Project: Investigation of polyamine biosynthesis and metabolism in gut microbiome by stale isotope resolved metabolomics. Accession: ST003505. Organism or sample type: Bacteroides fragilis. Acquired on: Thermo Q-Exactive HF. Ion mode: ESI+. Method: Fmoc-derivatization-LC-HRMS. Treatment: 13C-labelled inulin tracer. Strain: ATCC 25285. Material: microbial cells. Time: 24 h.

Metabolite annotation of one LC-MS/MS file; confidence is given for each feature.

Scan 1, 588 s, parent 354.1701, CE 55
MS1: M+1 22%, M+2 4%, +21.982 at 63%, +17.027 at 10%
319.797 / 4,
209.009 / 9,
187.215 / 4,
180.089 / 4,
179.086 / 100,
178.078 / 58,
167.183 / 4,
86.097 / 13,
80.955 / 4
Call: The ion is C21H24NO4+. Estimated probability 1.00.
Peak assignments: 179.086 = C14H11+ | 178.078 = C14H10+• | 86.097 = C5H12N+

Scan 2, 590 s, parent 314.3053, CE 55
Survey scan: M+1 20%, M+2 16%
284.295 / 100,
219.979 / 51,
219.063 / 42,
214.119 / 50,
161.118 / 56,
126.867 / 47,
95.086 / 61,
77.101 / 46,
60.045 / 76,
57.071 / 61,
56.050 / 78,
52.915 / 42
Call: The ion is C19H40NO2+. Estimated probability 0.94.
Peak assignments: 284.295 = C18H38NO+ (loss of CH2O) | 95.086 = C7H11+ | 60.045 = C2H6NO+ | 57.071 = C4H9+ | 56.050 = C3H6N+
Ranked candidates for C19H39NO2 [M+H]+: 0.11 N-(hydroxymethyl)octadecanamide, CCCCCCCCCCCCCCCCCC(=O)NCO | 0.05 4-pentadecyl-1,3-dioxan-5-amine, CCCCCCCCCCCCCCCC1OCOCC1N | 0.84 something else

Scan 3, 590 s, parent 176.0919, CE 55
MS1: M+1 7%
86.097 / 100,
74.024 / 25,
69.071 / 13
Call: Likely formula C7H13NO4 ([M+H]+, ion C7H14NO4+). Estimated probability 0.99.
Peak assignments: 86.097 = C5H12N+ (loss of C2H2O4) | 74.024 = C2H4NO2+ | 69.071 = C5H9+
Ranked candidates for C7H13NO4 [M+H]+: 0.15 2-(carboxyamino)-4-methylpentanoic acid, CC(C)CC(NC(=O)O)C(=O)O (in silico) | 0.03 5,5-dihydroxy-4-(2-methylpropyl)-1,3-oxazolidin-2-one, CC(C)CC1NC(=O)OC1(O)O | 0.82 something else

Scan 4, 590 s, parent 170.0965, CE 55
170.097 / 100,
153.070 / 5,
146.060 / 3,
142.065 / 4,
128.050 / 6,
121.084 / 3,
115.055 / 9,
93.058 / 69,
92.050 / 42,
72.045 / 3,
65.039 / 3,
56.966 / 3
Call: The ion is C12H12N+. Estimated probability 1.00.
Peak assignments: 170.097 = precursor | 153.070 = C12H9+ (loss of NH3) | 142.065 = C10H8N+ (loss of C2H4) | 128.050 = C9H6N+ (loss of C3H6) | 115.055 = C9H7+ (loss of C3H5N) | 93.058 = C6H7N+• | 92.050 = C6H6N+ (loss of C6H6) | 65.039 = C5H5+

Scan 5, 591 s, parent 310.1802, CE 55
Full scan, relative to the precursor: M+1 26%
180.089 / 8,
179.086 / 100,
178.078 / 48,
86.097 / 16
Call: The ion is C20H24NO2+. Estimated probability 1.00.
Peak assignments: 179.086 = C14H11+ | 178.078 = C14H10+• | 86.097 = C5H12N+

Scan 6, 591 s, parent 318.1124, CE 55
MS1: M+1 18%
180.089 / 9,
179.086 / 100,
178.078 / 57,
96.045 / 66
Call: Likely formula C20H15NO3 ([M+H]+, ion C20H16NO3+). Estimated probability 0.90.
Peak assignments: 179.086 = C14H11+ | 178.078 = C14H10+• | 96.045 = C5H6NO+

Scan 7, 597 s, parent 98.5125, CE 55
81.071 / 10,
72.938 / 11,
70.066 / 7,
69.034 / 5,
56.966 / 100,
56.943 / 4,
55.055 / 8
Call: Not annotated.

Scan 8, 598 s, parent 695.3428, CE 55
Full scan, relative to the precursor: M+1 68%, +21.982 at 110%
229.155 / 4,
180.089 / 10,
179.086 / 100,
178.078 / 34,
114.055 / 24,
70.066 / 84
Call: Ion C33H44FN10O6+; neutral C33H43FN10O6, RDBE 17; structure open.
Peak assignments: 179.086 = C14H11+ | 178.078 = C9H9FN3+ | 114.055 = C5H8NO2+ | 70.066 = C4H8N+

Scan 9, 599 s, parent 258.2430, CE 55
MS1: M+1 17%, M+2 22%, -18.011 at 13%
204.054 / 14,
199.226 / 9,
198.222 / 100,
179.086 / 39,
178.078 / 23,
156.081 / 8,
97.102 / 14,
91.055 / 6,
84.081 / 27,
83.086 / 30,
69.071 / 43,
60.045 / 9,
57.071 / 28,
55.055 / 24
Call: Likely formula C15H31NO2 ([M+H]+, ion C15H32NO2+). Estimated probability 0.98.
Peak assignments: 198.222 = C13H28N+ (loss of C2H4O2) | 97.102 = C7H13+ | 91.055 = C7H7+ | 84.081 = C5H10N+ | 83.086 = C6H11+ | 69.071 = C5H9+ | 60.045 = C2H6NO+ | 57.071 = C4H9+ | 55.055 = C4H7+

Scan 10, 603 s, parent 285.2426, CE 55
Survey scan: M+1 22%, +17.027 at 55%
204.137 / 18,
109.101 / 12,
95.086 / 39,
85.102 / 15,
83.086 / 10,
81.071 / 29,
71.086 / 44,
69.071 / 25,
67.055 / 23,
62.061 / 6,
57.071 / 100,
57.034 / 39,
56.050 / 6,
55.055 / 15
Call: The ion is C17H33O3+. Estimated probability 1.00.
Peak assignments: 109.101 = C8H13+ | 95.086 = C7H11+ | 85.102 = C6H13+ | 83.086 = C6H11+ | 81.071 = C6H9+ | 71.086 = C5H11+ | 69.071 = C5H9+ | 67.055 = C5H7+ | 57.071 = C4H9+ | 57.034 = C3H5O+ | 55.055 = C4H7+

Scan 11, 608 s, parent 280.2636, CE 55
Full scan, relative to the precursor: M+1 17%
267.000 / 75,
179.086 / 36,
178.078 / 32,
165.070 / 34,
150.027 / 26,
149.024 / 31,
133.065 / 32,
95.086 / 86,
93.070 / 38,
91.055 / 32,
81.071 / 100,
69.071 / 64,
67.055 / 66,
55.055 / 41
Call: The ion is C18H34NO+. Estimated probability 1.00.
Peak assignments: 95.086 = C7H11+ | 93.070 = C7H9+ | 91.055 = C7H7+ | 81.071 = C6H9+ | 69.071 = C5H9+ | 67.055 = C5H7+ | 55.055 = C4H7+

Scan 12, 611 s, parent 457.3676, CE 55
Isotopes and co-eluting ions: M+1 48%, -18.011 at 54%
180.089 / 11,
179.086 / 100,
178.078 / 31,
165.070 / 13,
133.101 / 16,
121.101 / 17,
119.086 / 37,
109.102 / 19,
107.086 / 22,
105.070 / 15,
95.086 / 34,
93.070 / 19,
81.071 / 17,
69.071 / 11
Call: The ion is C30H49O3+. Estimated probability 1.00.
Peak assignments: 179.086 = C14H11+ | 178.078 = C14H10+• | 165.070 = C13H9+ | 133.101 = C10H13+ | 121.101 = C9H13+ | 119.086 = C9H11+ | 109.102 = C8H13+ | 107.086 = C8H11+ | 105.070 = C8H9+ | 95.086 = C7H11+ | 93.070 = C7H9+ | 81.071 = C6H9+ | 69.071 = C5H9+

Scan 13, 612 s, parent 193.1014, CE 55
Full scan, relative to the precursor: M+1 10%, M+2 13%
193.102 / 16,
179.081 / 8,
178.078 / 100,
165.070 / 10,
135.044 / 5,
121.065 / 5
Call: The ion is C15H13+. Estimated probability 0.96.
Peak assignments: 193.102 = precursor | 178.078 = C14H10+• | 165.070 = C13H9+ (loss of C2H4)
Ranked candidates for C15H14O [M+H-H2O]+: 0.09 10-methyl-9,10-dihydroanthracen-9-ol, CC1c2ccccc2C(O)c2ccccc21 | 0.07 p-Methoxystilbene, COc1ccc(C=Cc2ccccc2)cc1 | 0.84 something else

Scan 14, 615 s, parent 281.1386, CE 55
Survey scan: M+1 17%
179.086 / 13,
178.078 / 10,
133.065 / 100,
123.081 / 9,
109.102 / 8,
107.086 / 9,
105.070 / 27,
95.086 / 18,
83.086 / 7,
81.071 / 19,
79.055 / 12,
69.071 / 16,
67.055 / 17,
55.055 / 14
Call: The ion is C15H21O5+. Estimated probability 0.96.
Peak assignments: 179.086 = C14H11+ | 178.078 = C14H10+• | 133.065 = C9H9O+ | 123.081 = C8H11O+ | 109.102 = C8H13+ | 107.086 = C8H11+ | 105.070 = C8H9+ | 95.086 = C7H11+ | 83.086 = C6H11+ | 81.071 = C6H9+ | 79.055 = C6H7+ | 69.071 = C5H9+ | 67.055 = C5H7+ | 55.055 = C4H7+

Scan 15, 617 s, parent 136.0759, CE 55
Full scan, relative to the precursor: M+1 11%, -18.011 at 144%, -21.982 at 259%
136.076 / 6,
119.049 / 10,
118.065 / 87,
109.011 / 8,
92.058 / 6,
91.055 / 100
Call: The ion is C8H10NO+. Estimated probability 1.00.
Peak assignments: 136.076 = precursor | 119.049 = C8H7O+ (loss of NH3) | 118.065 = C8H8N+ (loss of H2O) | 91.055 = C7H7+ (loss of CH3NO)

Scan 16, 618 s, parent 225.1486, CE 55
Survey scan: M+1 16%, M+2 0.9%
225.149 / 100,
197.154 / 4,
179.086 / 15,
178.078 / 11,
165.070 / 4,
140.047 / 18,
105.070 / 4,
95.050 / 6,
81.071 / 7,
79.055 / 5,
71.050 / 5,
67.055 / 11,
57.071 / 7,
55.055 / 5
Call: Likely formula C13H20O3 ([M+H]+, ion C13H21O3+). Estimated probability 1.00.
Peak assignments: 225.149 = precursor | 197.154 = C12H21O2+ (loss of CO) | 140.047 = C7H8O3+• | 105.070 = C8H9+ | 95.050 = C6H7O+ | 81.071 = C6H9+ | 79.055 = C6H7+ | 71.050 = C4H7O+ | 67.055 = C5H7+ | 57.071 = C4H9+ | 55.055 = C4H7+
Ranked candidates for C13H20O3 [M+H]+: 0.18 6-heptyl-4-methoxypyran-2-one, CCCCCCCc1cc(OC)cc(=O)o1 | 0.04 5-heptyl-4-hydroxy-3-methylpyran-2-one, CCCCCCCc1coc(=O)c(C)c1O | 0.78 something else

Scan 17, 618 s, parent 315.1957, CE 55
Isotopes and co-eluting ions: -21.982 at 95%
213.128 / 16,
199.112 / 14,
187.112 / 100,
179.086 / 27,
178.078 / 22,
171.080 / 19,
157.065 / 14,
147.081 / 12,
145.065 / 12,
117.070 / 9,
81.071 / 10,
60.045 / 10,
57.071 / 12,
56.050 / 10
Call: Likely formula C20H26O3 ([M+H]+, ion C20H27O3+). Estimated probability 0.95.
Peak assignments: 213.128 = C15H17O+ | 199.112 = C14H15O+ | 187.112 = C13H15O+ | 171.080 = C12H11O+ | 157.065 = C11H9O+ | 147.081 = C10H11O+ | 145.065 = C10H9O+ | 117.070 = C9H9+ | 81.071 = C6H9+ | 57.071 = C4H9+

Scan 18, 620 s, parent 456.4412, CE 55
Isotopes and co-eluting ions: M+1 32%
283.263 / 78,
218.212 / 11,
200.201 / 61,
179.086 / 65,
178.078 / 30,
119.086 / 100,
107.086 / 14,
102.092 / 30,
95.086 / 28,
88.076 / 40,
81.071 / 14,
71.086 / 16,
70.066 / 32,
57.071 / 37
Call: The ion is C28H58NO3+. Estimated probability 0.99.
Peak assignments: 218.212 = C12H28NO2+ | 200.201 = C12H26NO+ | 119.086 = C9H11+ | 107.086 = C8H11+ | 95.086 = C7H11+ | 81.071 = C6H9+ | 71.086 = C5H11+ | 57.071 = C4H9+

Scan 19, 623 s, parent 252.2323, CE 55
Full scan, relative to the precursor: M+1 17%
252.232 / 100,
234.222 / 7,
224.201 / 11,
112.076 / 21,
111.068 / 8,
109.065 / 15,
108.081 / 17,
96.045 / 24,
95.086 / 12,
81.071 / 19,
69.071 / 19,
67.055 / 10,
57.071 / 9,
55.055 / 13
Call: The ion is C16H30NO+. Estimated probability 0.99.
Peak assignments: 252.232 = precursor | 234.222 = C16H28N+ (loss of H2O) | 224.201 = C14H26NO+ (loss of C2H4) | 112.076 = C6H10NO+ | 109.065 = C7H9O+ | 108.081 = C7H10N+ | 96.045 = C5H6NO+ | 95.086 = C7H11+ | 81.071 = C6H9+ | 69.071 = C5H9+ | 67.055 = C5H7+ | 57.071 = C4H9+ | 55.055 = C4H7+

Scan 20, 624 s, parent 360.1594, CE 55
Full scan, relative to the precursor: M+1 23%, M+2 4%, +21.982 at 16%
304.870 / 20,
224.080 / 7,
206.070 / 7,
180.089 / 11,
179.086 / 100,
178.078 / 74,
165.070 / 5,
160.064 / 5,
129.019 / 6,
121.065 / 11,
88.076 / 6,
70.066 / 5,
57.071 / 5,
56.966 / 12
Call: The ion is C23H22NO3+. Likely class: Fluorenes. Estimated probability 0.96.
Peak assignments: 179.086 = C14H11+ | 178.078 = C14H10+• | 165.070 = C13H9+ | 121.065 = C8H9O+ | 88.076 = C4H10NO+ | 70.066 = C4H8N+ | 57.071 = C4H9+

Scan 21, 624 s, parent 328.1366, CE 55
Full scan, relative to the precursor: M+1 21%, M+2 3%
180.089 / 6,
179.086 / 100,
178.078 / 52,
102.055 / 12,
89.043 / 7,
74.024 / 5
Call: Likely formula C19H21NO2S ([M+H]+, ion C19H22NO2S+). Likely class: Fluorenes. Estimated probability 0.99.
Peak assignments: 179.086 = C14H11+ | 178.078 = C14H10+• | 102.055 = C4H8NO2+ | 89.043 = C4H9S+ | 74.024 = C2H4NO2+
Ranked candidates for C19H21NO2S [M+H]+: 0.21 9H-fluoren-9-ylmethyl N-(3-methylsulfanylpropyl)carbamate, CSCCCNC(=O)OCC1c2ccccc2-c2ccccc21 (in silico) | 0.79 something else

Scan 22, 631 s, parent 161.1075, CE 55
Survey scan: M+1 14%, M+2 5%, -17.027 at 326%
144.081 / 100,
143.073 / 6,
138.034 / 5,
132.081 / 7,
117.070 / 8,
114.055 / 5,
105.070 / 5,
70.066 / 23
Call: Likely formula C10H12N2 ([M+H]+, ion C10H13N2+). Estimated probability 0.92.
Peak assignments: 144.081 = C10H10N+ (loss of NH3) | 132.081 = C9H10N+ (loss of CH3N) | 117.070 = C9H9+ (loss of CH4N2) | 105.070 = C8H9+ (loss of C2H4N2) | 70.066 = C4H8N+ (loss of C6H5N)
Ranked candidates for C10H12N2 [M+H]+: 0.20 Tryptamine, NCCc1c[nH]c2ccccc12 | 0.80 something else

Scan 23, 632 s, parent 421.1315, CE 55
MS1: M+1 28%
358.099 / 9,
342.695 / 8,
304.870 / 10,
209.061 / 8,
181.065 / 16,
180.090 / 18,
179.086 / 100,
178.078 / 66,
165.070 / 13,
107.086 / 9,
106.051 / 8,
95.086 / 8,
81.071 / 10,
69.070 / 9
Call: Likely formula C25H22N2O2 ([M+K]+, ion C25H22KN2O2+). This ion alone may not settle the call. Estimated probability 0.91.
Peak assignments: 209.061 = C14H9O2+ | 181.065 = C13H9O+ | 179.086 = C14H11+ | 178.078 = C14H10+• | 165.070 = C13H9+ | 107.086 = C8H11+ | 95.086 = C7H11+ | 81.071 = C6H9+ | 69.070 = C5H9+

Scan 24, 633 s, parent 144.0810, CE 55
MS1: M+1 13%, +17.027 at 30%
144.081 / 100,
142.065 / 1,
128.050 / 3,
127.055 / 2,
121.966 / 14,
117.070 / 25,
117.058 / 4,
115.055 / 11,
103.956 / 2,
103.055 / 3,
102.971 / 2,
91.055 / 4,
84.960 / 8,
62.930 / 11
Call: The ion is C10H10N+. Estimated probability 1.00.
Peak assignments: 144.081 = precursor | 128.050 = C9H6N+ (loss of CH4) | 127.055 = C10H7+ (loss of NH3) | 117.070 = C9H9+ (loss of HCN) | 117.058 = C8H7N+• | 115.055 = C9H7+ (loss of CH3N) | 103.055 = C8H7+ (loss of C2H3N) | 91.055 = C7H7+ (loss of C3H3N)

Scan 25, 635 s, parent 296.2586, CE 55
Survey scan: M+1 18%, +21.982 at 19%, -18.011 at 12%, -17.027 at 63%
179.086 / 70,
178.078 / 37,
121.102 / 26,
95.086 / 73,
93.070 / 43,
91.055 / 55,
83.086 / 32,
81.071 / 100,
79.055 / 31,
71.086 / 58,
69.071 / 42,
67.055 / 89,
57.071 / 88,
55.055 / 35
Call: The ion is C18H34NO2+. Estimated probability 1.00.
Peak assignments: 121.102 = C9H13+ | 95.086 = C7H11+ | 93.070 = C7H9+ | 91.055 = C7H7+ | 83.086 = C6H11+ | 81.071 = C6H9+ | 79.055 = C6H7+ | 71.086 = C5H11+ | 69.071 = C5H9+ | 67.055 = C5H7+ | 57.071 = C4H9+ | 55.055 = C4H7+

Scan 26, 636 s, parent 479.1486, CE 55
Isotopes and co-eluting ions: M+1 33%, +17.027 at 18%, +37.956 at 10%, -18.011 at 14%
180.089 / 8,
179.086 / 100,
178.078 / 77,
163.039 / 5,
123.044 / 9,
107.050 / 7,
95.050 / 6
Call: Formula C21H21F3N6O2S ([M+H]+), rings plus double bonds: 13. No structure assigned.
Peak assignments: 178.078 = C9H9FN3+ | 123.044 = C7H7O2+ | 107.050 = C7H7O+

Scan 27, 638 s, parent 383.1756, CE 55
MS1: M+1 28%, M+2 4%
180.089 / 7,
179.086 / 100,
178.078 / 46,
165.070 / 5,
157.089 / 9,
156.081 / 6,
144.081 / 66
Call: Likely formula C25H22N2O2 ([M+H]+, ion C25H23N2O2+). Estimated probability 0.98.
Peak assignments: 179.086 = C14H11+ | 178.078 = C14H10+• | 165.070 = C13H9+ | 156.081 = C11H10N+ | 144.081 = C10H10N+
Ranked candidates for C25H22N2O2 [M+H]+: 0.14 9H-fluoren-9-ylmethyl N-[2-(1H-indol-3-yl)ethyl]carbamate, O=C(NCCc1c[nH]c2ccccc12)OCC1c2ccccc2-c2ccccc21 (in silico) | 0.86 something else

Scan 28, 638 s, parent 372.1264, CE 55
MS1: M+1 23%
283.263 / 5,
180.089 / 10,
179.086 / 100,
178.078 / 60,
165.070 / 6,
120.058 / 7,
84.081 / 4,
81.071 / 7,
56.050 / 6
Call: The ion is C20H22NO4S+. Estimated probability 0.99.
Peak assignments: 179.086 = C14H11+ | 178.078 = C14H10+• | 165.070 = C13H9+ | 84.081 = C5H10N+ | 81.071 = C6H9+ | 56.050 = C3H6N+

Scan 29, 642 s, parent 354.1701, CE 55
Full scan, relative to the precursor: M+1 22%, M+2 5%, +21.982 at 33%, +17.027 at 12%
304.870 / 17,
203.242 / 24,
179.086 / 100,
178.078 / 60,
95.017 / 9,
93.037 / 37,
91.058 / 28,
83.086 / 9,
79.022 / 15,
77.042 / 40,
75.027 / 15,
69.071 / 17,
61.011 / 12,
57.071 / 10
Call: The ion is C21H24NO4+. Estimated probability 0.97.
Peak assignments: 179.086 = C14H11+ | 178.078 = C14H10+• | 83.086 = C6H11+ | 69.071 = C5H9+ | 57.071 = C4H9+

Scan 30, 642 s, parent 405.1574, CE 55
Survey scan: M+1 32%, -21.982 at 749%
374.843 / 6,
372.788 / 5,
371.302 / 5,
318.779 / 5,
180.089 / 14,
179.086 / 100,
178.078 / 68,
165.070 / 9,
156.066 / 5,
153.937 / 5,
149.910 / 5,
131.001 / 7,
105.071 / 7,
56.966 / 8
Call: Likely formula C25H22N2O2 ([M+Na]+, ion C25H22N2NaO2+). This ion alone may not settle the call. Estimated probability 0.91.
Peak assignments: 179.086 = C14H11+ | 178.078 = C14H10+• | 165.070 = C13H9+ | 105.071 = C8H9+
